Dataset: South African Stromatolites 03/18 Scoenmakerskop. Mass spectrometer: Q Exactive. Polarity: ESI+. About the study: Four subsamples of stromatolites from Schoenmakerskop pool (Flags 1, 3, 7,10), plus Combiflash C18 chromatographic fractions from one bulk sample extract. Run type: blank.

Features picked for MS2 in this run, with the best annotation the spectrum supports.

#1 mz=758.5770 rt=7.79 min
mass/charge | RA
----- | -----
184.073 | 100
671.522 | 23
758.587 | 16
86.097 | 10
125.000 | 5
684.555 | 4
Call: [M+H]+ of PC 34:2, C42H80NO8P.
Peak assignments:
184.073 C5H15NO4P+
125.000 C2H6O4P+
86.097 C5H12N+

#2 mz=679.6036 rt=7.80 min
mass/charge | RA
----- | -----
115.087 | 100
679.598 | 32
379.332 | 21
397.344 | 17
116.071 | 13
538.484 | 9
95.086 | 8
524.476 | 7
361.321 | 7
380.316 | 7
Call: Ion C41H79N2O5+, likely [M+H]+ of C41H78N2O5; structure open.
Peak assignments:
679.598 C41H79N2O5+ precursor
538.484 C33H64NO4+
397.344 C23H45N2O3+
380.316 C23H42NO3+
379.332 C23H43N2O2+
361.321 C23H41N2O+
116.071 C5H10NO2+
115.087 C5H11N2O+
95.086 C7H11+
Structure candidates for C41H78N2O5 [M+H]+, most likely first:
CCCCCCCCC=CCCCCCCCC(=O)OC(CCCCCCCCCCCCCCC)CC(=O)NC(CCCN)C(=O)O (in silico), p=10%
CCCCCCCCC=CCCCCCCCC(=O)OC(CCCCCCCCC)CCCCCCCC(=O)NC(CCCN)C(=O)O, p=10%
other, p=80%

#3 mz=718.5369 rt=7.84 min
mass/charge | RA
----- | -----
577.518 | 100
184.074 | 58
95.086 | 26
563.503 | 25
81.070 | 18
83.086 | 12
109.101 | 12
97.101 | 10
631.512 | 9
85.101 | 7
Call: Ion formula C39H77NO8P+; adduct and structure open.
Peak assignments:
577.518 C37H69O4+
563.503 C36H67O4+
184.074 C5H15NO4P+
109.101 C8H13+
97.101 C7H13+
95.086 C7H11+
85.101 C6H13+
83.086 C6H11+
81.070 C6H9+

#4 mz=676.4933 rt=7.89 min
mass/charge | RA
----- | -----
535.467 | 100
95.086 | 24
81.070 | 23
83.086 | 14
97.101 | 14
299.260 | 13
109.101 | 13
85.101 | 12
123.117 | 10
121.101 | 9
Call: phosphatidylethanolamine; PE 31:1; C36H70NO8P; [M+H]+.
Peak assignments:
299.260 C18H35O3+
123.117 C9H15+
121.101 C9H13+
109.101 C8H13+
97.101 C7H13+
95.086 C7H11+
85.101 C6H13+
83.086 C6H11+
81.070 C6H9+

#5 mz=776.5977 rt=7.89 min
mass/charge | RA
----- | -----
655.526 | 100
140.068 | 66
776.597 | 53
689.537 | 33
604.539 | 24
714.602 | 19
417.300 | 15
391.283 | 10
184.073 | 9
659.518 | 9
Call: Not annotated.

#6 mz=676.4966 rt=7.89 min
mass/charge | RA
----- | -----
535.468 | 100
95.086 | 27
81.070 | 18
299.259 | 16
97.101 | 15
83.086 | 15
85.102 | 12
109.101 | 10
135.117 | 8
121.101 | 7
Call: Ion formula C36H71NO8P+; adduct and structure open.
Peak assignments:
299.259 C18H35O3+
135.117 C10H15+
121.101 C9H13+
109.101 C8H13+
97.101 C7H13+
95.086 C7H11+
85.102 C6H13+
83.086 C6H11+
81.070 C6H9+

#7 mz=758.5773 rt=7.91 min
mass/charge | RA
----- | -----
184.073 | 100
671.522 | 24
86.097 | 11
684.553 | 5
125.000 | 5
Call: [M+H]+ of PC 34:2, C42H80NO8P.
Peak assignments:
184.073 C5H15NO4P+
125.000 C2H6O4P+
86.097 C5H12N+

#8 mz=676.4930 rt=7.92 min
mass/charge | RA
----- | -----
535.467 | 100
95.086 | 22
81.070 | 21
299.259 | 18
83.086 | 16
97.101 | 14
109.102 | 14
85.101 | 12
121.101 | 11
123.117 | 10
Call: Ion formula C36H71NO8P+; adduct and structure open. Likely class: Glycerophospholipids.
Peak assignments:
299.259 C18H35O3+
123.117 C9H15+
121.101 C9H13+
109.102 C8H13+
97.101 C7H13+
95.086 C7H11+
85.101 C6H13+
83.086 C6H11+
81.070 C6H9+

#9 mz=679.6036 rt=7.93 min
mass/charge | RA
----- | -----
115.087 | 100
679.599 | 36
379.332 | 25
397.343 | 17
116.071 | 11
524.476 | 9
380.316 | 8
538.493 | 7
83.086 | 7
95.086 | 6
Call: Ion C41H79N2O5+, likely [M+H]+ of C41H78N2O5; structure open.
Peak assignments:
679.599 C41H79N2O5+ precursor
397.343 C23H45N2O3+
380.316 C23H42NO3+
379.332 C23H43N2O2+
116.071 C5H10NO2+
115.087 C5H11N2O+
95.086 C7H11+
83.086 C6H11+
Structure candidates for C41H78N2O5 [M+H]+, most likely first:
CCCCCCCCC=CCCCCCCCC(=O)OC(CCCCCCCCCCCCCCC)CC(=O)NC(CCCN)C(=O)O (in silico), p=10%
CCCCCCCCC=CCCCCCCCC(=O)OC(CCCCCCCCC)CCCCCCCC(=O)NC(CCCN)C(=O)O, p=10%
other, p=80%

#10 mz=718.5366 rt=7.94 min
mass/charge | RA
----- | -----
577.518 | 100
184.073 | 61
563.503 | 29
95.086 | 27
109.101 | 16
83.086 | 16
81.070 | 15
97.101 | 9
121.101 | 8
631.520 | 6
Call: Ion formula C39H77NO8P+; adduct and structure open.
Peak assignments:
577.518 C37H69O4+
563.503 C36H67O4+
184.073 C5H15NO4P+
121.101 C9H13+
109.101 C8H13+
97.101 C7H13+
95.086 C7H11+
83.086 C6H11+
81.070 C6H9+

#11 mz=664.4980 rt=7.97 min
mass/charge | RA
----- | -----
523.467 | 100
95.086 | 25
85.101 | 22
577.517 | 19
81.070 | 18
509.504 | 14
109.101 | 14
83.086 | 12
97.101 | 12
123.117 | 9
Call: Ion formula C35H71NO8P+; adduct and structure open. Likely class: Glycerophospholipids.
Peak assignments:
123.117 C9H15+
109.101 C8H13+
97.101 C7H13+
95.086 C7H11+
85.101 C6H13+
83.086 C6H11+
81.070 C6H9+

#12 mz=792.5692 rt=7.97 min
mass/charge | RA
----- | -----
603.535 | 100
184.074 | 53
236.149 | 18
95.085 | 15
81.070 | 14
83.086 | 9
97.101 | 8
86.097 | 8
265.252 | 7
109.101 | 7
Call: Ion formula C42H83NO10P+; adduct and structure open.
Peak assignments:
603.535 C39H71O4+
265.252 C18H33O+
236.149 C10H22NO5+
184.074 C5H15NO4P+
109.101 C8H13+
97.101 C7H13+
95.085 C7H11+
83.086 C6H11+
81.070 C6H9+

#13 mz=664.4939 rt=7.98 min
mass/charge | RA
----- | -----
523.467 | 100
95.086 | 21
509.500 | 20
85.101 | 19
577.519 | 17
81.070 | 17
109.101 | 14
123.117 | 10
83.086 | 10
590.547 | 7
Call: Fragments are those of a phosphatidylethanolamine. Mass fits PE 30:0, C35H70NO8P, as [M+H]+. Sum composition; the individual chains are not resolved.
Peak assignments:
123.117 C9H15+
109.101 C8H13+
95.086 C7H11+
85.101 C6H13+
83.086 C6H11+
81.070 C6H9+

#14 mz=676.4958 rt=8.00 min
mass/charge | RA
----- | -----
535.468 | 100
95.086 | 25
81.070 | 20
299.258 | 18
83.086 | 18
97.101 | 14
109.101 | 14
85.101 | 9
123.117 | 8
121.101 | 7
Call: Ion formula C36H71NO8P+; adduct and structure open. Likely class: Glycerophospholipids.
Peak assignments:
299.258 C18H35O3+
123.117 C9H15+
121.101 C9H13+
109.101 C8H13+
97.101 C7H13+
95.086 C7H11+
85.101 C6H13+
83.086 C6H11+
81.070 C6H9+

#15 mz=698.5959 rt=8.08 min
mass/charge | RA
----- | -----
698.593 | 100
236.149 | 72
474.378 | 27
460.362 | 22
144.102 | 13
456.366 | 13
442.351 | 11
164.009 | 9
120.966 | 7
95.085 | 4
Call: Fragments are those of a DGTS or DGTA betaine lipid. Mass fits DGTS 31:0, C41H79NO7, as [M+H]+.
Peak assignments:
698.593 C41H80NO7+ precursor
474.378 C26H52NO6+
460.362 C25H50NO6+
456.366 C26H50NO5+
442.351 C25H48NO5+
236.149 C10H22NO5+
144.102 C7H14NO2+
95.085 C7H11+

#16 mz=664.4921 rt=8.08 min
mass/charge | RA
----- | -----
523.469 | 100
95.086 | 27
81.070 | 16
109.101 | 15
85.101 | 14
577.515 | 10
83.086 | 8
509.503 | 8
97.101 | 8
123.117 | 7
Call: Lipid: PE 30:0 (C35H70NO8P, [M+H]+). Only the total of carbons and double bonds is known.
Peak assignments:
523.469 C33H63O4+
123.117 C9H15+
109.101 C8H13+
97.101 C7H13+
95.086 C7H11+
85.101 C6H13+
83.086 C6H11+
81.070 C6H9+

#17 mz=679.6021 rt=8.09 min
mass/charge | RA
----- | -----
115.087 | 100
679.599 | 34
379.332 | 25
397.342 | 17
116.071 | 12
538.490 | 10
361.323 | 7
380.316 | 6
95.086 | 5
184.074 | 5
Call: Ion C41H79N2O5+, likely [M+H]+ of C41H78N2O5; structure open.
Peak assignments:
679.599 C41H79N2O5+ precursor
397.342 C23H45N2O3+
380.316 C23H42NO3+
379.332 C23H43N2O2+
361.323 C23H41N2O+
116.071 C5H10NO2+
115.087 C5H11N2O+
95.086 C7H11+
Structure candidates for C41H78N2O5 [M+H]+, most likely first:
CCCCCCCCC=CCCCCCCCC(=O)OC(CCCCCCCCCCCCCCC)CC(=O)NC(CCCN)C(=O)O (in silico), p=10%
CCCCCCCCC=CCCCCCCCC(=O)OC(CCCCCCCCC)CCCCCCCC(=O)NC(CCCN)C(=O)O, p=10%
other, p=80%

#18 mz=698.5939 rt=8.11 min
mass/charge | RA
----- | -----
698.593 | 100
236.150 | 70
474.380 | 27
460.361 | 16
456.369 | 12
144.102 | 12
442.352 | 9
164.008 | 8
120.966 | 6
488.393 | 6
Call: [M+H]+ of DGTS 31:0, C41H79NO7 (rule-based lipid annotation). Sum composition; the individual chains are not resolved.
Peak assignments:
698.593 C41H80NO7+ precursor
488.393 C27H54NO6+
474.380 C26H52NO6+
460.361 C25H50NO6+
456.369 C26H50NO5+
442.352 C25H48NO5+
236.150 C10H22NO5+
144.102 C7H14NO2+

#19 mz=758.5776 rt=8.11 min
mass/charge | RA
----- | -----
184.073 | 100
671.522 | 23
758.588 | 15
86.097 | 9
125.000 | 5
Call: [M+H]+ of PC 34:2, C42H80NO8P.
Peak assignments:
184.073 C5H15NO4P+
125.000 C2H6O4P+
86.097 C5H12N+

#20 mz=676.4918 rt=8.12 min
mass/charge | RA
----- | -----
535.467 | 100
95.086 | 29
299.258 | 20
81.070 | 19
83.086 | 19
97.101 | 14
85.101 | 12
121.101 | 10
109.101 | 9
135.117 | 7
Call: Ion formula C36H71NO8P+; adduct and structure open.
Peak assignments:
299.258 C18H35O3+
135.117 C10H15+
121.101 C9H13+
109.101 C8H13+
97.101 C7H13+
95.086 C7H11+
85.101 C6H13+
83.086 C6H11+
81.070 C6H9+

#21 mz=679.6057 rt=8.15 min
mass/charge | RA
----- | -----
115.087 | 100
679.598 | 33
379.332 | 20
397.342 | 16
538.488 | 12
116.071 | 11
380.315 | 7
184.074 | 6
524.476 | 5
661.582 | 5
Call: Ion C41H79N2O5+, likely [M+H]+ of C41H78N2O5; structure open.
Peak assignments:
679.598 C41H79N2O5+ precursor
397.342 C23H45N2O3+
380.315 C23H42NO3+
379.332 C23H43N2O2+
116.071 C5H10NO2+
115.087 C5H11N2O+
Structure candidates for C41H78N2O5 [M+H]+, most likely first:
CCCCCCCCC=CCCCCCCCC(=O)OC(CCCCCCCCCCCCCCC)CC(=O)NC(CCCN)C(=O)O (in silico), p=10%
CCCCCCCCC=CCCCCCCCC(=O)OC(CCCCCCCCC)CCCCCCCC(=O)NC(CCCN)C(=O)O, p=10%
other, p=80%

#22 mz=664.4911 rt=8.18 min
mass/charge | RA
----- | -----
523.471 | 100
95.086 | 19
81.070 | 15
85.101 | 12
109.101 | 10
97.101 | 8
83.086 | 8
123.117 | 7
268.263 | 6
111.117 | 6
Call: Lipid: PE 30:0 (C35H70NO8P, [M+H]+).
Peak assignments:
523.471 C33H63O4+
268.263 C17H34NO+
123.117 C9H15+
111.117 C8H15+
109.101 C8H13+
97.101 C7H13+
95.086 C7H11+
85.101 C6H13+
83.086 C6H11+
81.070 C6H9+

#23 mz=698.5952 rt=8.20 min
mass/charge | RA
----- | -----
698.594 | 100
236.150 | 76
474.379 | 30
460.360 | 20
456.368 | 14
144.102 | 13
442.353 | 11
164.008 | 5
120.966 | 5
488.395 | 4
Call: [M+H]+ of DGTS 31:0, C41H79NO7 (rule-based lipid annotation).
Peak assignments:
698.594 C41H80NO7+ precursor
488.395 C27H54NO6+
474.379 C26H52NO6+
460.360 C25H50NO6+
456.368 C26H50NO5+
442.353 C25H48NO5+
236.150 C10H22NO5+
144.102 C7H14NO2+

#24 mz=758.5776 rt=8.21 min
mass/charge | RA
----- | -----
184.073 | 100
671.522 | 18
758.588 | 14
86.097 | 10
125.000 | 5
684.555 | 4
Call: [M+H]+ of PC 34:2, C42H80NO8P.
Peak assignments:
184.073 C5H15NO4P+
125.000 C2H6O4P+
86.097 C5H12N+

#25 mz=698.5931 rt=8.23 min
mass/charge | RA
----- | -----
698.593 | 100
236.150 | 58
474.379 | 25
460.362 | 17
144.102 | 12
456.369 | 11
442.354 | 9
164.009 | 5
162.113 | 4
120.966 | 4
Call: DGTS or DGTA betaine lipid; DGTS 31:0; C41H79NO7; [M+H]+. Only the total of carbons and double bonds is known.
Peak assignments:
698.593 C41H80NO7+ precursor
474.379 C26H52NO6+
460.362 C25H50NO6+
456.369 C26H50NO5+
442.354 C25H48NO5+
236.150 C10H22NO5+
162.113 C7H16NO3+
144.102 C7H14NO2+

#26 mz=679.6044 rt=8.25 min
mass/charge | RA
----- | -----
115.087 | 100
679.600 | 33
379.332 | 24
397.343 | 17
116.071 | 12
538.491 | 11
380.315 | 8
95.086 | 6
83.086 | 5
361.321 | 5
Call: Ion C41H79N2O5+, likely [M+H]+ of C41H78N2O5; structure open.
Peak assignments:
679.600 C41H79N2O5+ precursor
397.343 C23H45N2O3+
380.315 C23H42NO3+
379.332 C23H43N2O2+
361.321 C23H41N2O+
116.071 C5H10NO2+
115.087 C5H11N2O+
95.086 C7H11+
83.086 C6H11+
Structure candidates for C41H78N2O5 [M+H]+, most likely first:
CCCCCCCCC=CCCCCCCCC(=O)OC(CCCCCCCCCCCCCCC)CC(=O)NC(CCCN)C(=O)O (in silico), p=10%
CCCCCCCCC=CCCCCCCCC(=O)OC(CCCCCCCCC)CCCCCCCC(=O)NC(CCCN)C(=O)O, p=10%
other, p=80%

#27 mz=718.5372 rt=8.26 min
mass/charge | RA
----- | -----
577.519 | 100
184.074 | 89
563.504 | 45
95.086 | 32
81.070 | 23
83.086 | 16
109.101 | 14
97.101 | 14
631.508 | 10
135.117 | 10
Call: Ion formula C39H77NO8P+; adduct and structure open.
Peak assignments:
631.508 C36H72O6P+ loss of C3H5NO2
577.519 C37H69O4+
563.504 C36H67O4+
184.074 C5H15NO4P+
135.117 C10H15+
109.101 C8H13+
97.101 C7H13+
95.086 C7H11+
83.086 C6H11+
81.070 C6H9+

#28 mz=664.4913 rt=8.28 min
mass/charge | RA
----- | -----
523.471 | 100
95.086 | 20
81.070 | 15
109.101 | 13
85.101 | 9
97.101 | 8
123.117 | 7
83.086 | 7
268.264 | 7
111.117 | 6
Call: Fragments are those of a phosphatidylethanolamine. Mass fits PE 30:0, C35H70NO8P, as [M+H]+.
Peak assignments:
523.471 C33H63O4+
268.264 C17H34NO+
123.117 C9H15+
111.117 C8H15+
109.101 C8H13+
97.101 C7H13+
95.086 C7H11+
85.101 C6H13+
83.086 C6H11+
81.070 C6H9+

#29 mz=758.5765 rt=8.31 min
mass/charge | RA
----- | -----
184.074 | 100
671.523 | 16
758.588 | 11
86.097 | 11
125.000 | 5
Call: [M+H]+ of PC 34:2, C42H80NO8P.
Peak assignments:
184.074 C5H15NO4P+
125.000 C2H6O4P+
86.097 C5H12N+

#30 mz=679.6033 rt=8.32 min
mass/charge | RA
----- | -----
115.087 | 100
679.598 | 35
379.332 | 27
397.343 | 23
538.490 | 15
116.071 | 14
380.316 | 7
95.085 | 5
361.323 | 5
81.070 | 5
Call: Ion C41H79N2O5+, likely [M+H]+ of C41H78N2O5; structure open.
Peak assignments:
679.598 C41H79N2O5+ precursor
397.343 C23H45N2O3+
380.316 C23H42NO3+
379.332 C23H43N2O2+
361.323 C23H41N2O+
116.071 C5H10NO2+
115.087 C5H11N2O+
95.085 C7H11+
81.070 C6H9+
Structure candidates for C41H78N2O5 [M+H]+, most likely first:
CCCCCCCCC=CCCCCCCCC(=O)OC(CCCCCCCCCCCCCCC)CC(=O)NC(CCCN)C(=O)O (in silico), p=10%
CCCCCCCCC=CCCCCCCCC(=O)OC(CCCCCCCCC)CCCCCCCC(=O)NC(CCCN)C(=O)O, p=10%
other, p=80%

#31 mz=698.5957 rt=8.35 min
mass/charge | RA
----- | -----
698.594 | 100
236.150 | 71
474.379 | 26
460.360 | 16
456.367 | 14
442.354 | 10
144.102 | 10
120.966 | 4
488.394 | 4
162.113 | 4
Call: DGTS 31:0, C41H79NO7, [M+H]+; DGTS or DGTA betaine lipid by its class-specific fragments.
Peak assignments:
698.594 C41H80NO7+ precursor
488.394 C27H54NO6+
474.379 C26H52NO6+
456.367 C26H50NO5+
442.354 C25H48NO5+
236.150 C10H22NO5+
162.113 C7H16NO3+
144.102 C7H14NO2+

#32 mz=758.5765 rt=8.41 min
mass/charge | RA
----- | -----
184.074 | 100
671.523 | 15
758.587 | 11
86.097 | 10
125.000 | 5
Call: [M+H]+ of PC 34:2, C42H80NO8P.
Peak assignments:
184.074 C5H15NO4P+
125.000 C2H6O4P+
86.097 C5H12N+

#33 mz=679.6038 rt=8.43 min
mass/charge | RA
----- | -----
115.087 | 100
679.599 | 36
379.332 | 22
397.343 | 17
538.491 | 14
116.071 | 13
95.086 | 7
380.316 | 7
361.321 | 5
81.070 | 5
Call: Ion C41H79N2O5+, likely [M+H]+ of C41H78N2O5; structure open.
Peak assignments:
679.599 C41H79N2O5+ precursor
397.343 C23H45N2O3+
380.316 C23H42NO3+
379.332 C23H43N2O2+
361.321 C23H41N2O+
116.071 C5H10NO2+
115.087 C5H11N2O+
95.086 C7H11+
81.070 C6H9+
Structure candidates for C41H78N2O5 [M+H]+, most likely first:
CCCCCCCCC=CCCCCCCCC(=O)OC(CCCCCCCCCCCCCCC)CC(=O)NC(CCCN)C(=O)O (in silico), p=10%
CCCCCCCCC=CCCCCCCCC(=O)OC(CCCCCCCCC)CCCCCCCC(=O)NC(CCCN)C(=O)O, p=10%
other, p=80%

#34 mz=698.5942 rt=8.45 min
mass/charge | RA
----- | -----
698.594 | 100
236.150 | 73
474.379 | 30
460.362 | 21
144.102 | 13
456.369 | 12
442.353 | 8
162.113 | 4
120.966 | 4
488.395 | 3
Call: [M+H]+ of DGTS 31:0, C41H79NO7 (rule-based lipid annotation).
Peak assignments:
698.594 C41H80NO7+ precursor
488.395 C27H54NO6+
474.379 C26H52NO6+
460.362 C25H50NO6+
456.369 C26H50NO5+
442.353 C25H48NO5+
236.150 C10H22NO5+
162.113 C7H16NO3+
144.102 C7H14NO2+

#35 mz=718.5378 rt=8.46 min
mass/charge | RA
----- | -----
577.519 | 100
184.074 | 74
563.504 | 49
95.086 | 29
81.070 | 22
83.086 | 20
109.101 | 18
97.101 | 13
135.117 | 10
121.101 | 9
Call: Ion formula C39H77NO8P+; adduct and structure open.
Peak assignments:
577.519 C37H69O4+
563.504 C36H67O4+
184.074 C5H15NO4P+
135.117 C10H15+
121.101 C9H13+
109.101 C8H13+
97.101 C7H13+
95.086 C7H11+
83.086 C6H11+
81.070 C6H9+

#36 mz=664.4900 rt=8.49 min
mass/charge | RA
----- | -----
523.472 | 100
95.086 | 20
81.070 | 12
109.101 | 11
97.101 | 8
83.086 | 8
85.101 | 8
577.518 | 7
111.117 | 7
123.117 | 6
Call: Level 3: PE 30:0 | C35H70NO8P | [M+H]+. Only the total of carbons and double bonds is known.
Peak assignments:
523.472 C33H63O4+
123.117 C9H15+
111.117 C8H15+
109.101 C8H13+
97.101 C7H13+
95.086 C7H11+
85.101 C6H13+
83.086 C6H11+
81.070 C6H9+

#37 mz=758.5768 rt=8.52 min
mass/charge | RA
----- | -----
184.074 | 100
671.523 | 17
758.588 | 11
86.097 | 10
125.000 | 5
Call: [M+H]+ of PC 34:2, C42H80NO8P.
Peak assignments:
184.074 C5H15NO4P+
125.000 C2H6O4P+
86.097 C5H12N+

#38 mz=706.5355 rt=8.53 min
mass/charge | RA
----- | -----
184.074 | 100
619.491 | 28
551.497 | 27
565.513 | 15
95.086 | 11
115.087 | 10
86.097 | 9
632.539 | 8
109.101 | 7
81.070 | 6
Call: Tentative composition C38H77NO8P+.
Peak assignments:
632.539 C36H75NO5P+ loss of C2H2O3
184.074 C5H15NO4P+
109.101 C8H13+
95.086 C7H11+
86.097 C5H12N+
81.070 C6H9+
